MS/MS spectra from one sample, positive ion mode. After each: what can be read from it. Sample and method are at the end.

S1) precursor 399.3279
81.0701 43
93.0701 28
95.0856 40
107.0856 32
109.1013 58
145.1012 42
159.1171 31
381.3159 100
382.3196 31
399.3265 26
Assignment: Best ion formula, uncertain: C27H43O2+. Retention 202 s.

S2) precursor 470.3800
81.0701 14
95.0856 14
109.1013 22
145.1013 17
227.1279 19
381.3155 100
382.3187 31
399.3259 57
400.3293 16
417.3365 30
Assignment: Ion C27H52NO5+, likely [M+NH4]+ of C27H48O5; structure open. Retention 202 s.
Chance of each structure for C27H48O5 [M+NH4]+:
5beta-Bufol, CC(CCCC(C)(O)CO)C1CCC2C3C(O)CC4CC(O)CCC4(C)C3CC(O)C12C (14%)
5b-Cholestane-3a,7a,12a,24,25-pentol, CC(CCC(O)C(C)(C)O)C1CCC2C3C(O)CC4CC(O)CCC4(C)C3CC(O)C12C (8%)
5b-Cholestane-3a,7a,12a,23R,25-pentol, CC(CC(O)CC(C)(C)O)C1CCC2C3C(O)CC4CC(O)CCC4(C)C3CC(O)C12C (5%)
5beta-cholestane-3alpha,7alpha,12alpha,24,26-pentol, CC(CO)C(O)CCC(C)C1CCC2C3C(O)CC4CC(O)CCC4(C)C3CC(O)C12C (4%)
something else (69%)

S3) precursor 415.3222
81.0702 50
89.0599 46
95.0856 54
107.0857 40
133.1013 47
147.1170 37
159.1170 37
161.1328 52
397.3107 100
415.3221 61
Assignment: Level 3: related to the [M+H-H2O]+ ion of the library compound, CCOC(=O)CCC(C)C1CCC2C3CCC4CC(O)CCC4(C)C3CC(O)C12C, with +C (+12.0000 Da). (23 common, 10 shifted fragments) That gives C27H43O3+. The scaffold is a hypothesis. Retention 203 s.

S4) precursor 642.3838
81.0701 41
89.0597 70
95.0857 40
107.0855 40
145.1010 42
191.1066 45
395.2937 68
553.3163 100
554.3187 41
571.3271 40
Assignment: Ion C33H56NO11+, likely [M+NH4]+ of C33H52O11; structure open. Retention 206 s.

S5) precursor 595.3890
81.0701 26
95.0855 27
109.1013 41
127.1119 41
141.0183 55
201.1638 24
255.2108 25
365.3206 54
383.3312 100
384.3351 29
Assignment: Composition C33H55O9+; not identified further. Retention 206 s.

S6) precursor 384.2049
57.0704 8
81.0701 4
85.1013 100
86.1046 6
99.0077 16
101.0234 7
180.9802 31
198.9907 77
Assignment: Ion C16H34NO7S+, likely [M+NH4]+ of C16H30O7S; structure open. Retention 207 s.
Chance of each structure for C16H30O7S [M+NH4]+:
1,4-di(hexan-2-yloxy)-1,4-dioxobutane-2-sulfonic acid, CCCCC(C)OC(=O)CC(C(=O)OC(C)CCCC)S(=O)(=O)O (6%)
CC(C)CC(C)OC(=O)CC(C(=O)OC(C)CC(C)C)S(=O)(=O)O (5%)
1,4-bis(2-ethylbutoxy)-1,4-dioxobutane-2-sulfonic acid, CCC(CC)COC(=O)CC(C(=O)OCC(CC)CC)S(=O)(=O)O (4%)
1,4-dihexoxy-1,4-dioxobutane-2-sulfonic acid, CCCCCCOC(=O)CC(C(=O)OCCCCCC)S(=O)(=O)O (3%)
CC(OC(=O)CC(C(=O)OC(C)C(C)(C)C)S(=O)(=O)O)C(C)(C)C (3%)
something else (79%)

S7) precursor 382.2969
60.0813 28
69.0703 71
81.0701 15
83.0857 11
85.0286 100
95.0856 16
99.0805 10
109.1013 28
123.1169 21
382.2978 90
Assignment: Composition C22H40NO4+; not identified further. Retention 211 s.

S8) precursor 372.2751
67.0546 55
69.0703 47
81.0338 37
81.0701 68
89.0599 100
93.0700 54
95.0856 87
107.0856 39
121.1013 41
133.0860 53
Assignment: Composition C20H38NO5+; not identified further. Retention 215 s.

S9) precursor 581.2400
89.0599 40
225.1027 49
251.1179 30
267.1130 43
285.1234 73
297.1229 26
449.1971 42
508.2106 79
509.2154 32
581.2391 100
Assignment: Composition C33H33N4O6+; not identified further. Retention 216 s.

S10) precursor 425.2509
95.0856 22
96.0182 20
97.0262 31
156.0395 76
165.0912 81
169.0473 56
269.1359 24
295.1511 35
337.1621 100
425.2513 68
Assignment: Ion C21H38NaO7+, likely [M+Na]+ of C21H38O7; structure open. Retention 217 s.

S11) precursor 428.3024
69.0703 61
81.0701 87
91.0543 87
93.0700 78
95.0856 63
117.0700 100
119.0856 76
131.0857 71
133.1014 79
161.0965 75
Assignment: Formula C23H38O6 ([M+NH4]+), rings plus double bonds: 5. No structure assigned. Retention 219 s.

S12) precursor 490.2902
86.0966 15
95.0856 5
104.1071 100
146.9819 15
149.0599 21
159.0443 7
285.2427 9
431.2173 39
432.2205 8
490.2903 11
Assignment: Level 3: C22H46NO7P | [M+Na]+ | LPC 14:0 or isomer. Retention 222 s.

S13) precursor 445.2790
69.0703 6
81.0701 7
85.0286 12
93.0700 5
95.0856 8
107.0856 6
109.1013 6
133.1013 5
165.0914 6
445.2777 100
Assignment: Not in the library, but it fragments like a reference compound (CC(O)C=CC1C(C)C(OC2OC(CO)C(O)C(O)C2O)C(O)CC1(C)C) offset by +54.0470 = +C4H6. 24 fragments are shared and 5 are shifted. Ion C23H41O8+, neutral C23H40O8. The link is tentative. Retention 224 s.

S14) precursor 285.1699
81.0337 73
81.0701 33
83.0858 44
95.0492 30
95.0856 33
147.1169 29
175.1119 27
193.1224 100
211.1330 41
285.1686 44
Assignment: Ion C15H25O5+, likely [M+H]+ of C15H24O5; structure open. Retention 226 s.
Chance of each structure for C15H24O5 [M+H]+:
O=C(CCCCCCCc1ccco1)OCC(O)CO (in silico) (11%)
CCC=CCC1C(=O)CCC1CC(=O)OCC(O)CO (10%)
something else (79%)

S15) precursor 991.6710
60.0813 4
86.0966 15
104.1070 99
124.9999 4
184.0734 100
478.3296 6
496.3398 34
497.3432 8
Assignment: Composition C48H101N2O14P2+; not identified further. Likely class: Glycerophospholipids. Retention 245 s.

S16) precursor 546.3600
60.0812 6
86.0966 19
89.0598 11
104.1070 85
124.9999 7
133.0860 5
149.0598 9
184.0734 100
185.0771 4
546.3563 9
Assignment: Composition C28H53NO7P+; not identified further. Retention 246 s.

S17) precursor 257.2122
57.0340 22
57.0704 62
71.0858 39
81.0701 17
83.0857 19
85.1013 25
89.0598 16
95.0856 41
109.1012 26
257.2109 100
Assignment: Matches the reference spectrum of MG 12:0: C15H30O4, ion [M+H-H2O]+. Retention 246 s.

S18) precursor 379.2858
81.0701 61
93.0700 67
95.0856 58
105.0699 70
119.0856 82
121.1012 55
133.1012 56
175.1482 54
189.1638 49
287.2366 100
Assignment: Lipid MG 20:4 (C23H38O4, [M+H]+); chains and positions are not fixed. Retention 248 s.

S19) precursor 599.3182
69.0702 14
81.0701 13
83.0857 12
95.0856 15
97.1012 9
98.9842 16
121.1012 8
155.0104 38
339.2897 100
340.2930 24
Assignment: Lipid LPI 18:1 (C27H51O12P, [M+H]+); chains and positions are not fixed. Retention 250 s.

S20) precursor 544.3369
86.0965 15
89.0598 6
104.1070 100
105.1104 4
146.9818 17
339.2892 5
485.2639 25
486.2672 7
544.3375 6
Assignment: Lipid LPC 18:1 (C26H52NO7P, [M+Na]+), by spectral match. Retention 251 s.

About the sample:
Sample origin: Homo sapiens
MS platform: Q Exactive
Time: day 6
Method: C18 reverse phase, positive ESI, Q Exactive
Material: feces
Extract: ethanol-water (9:1)
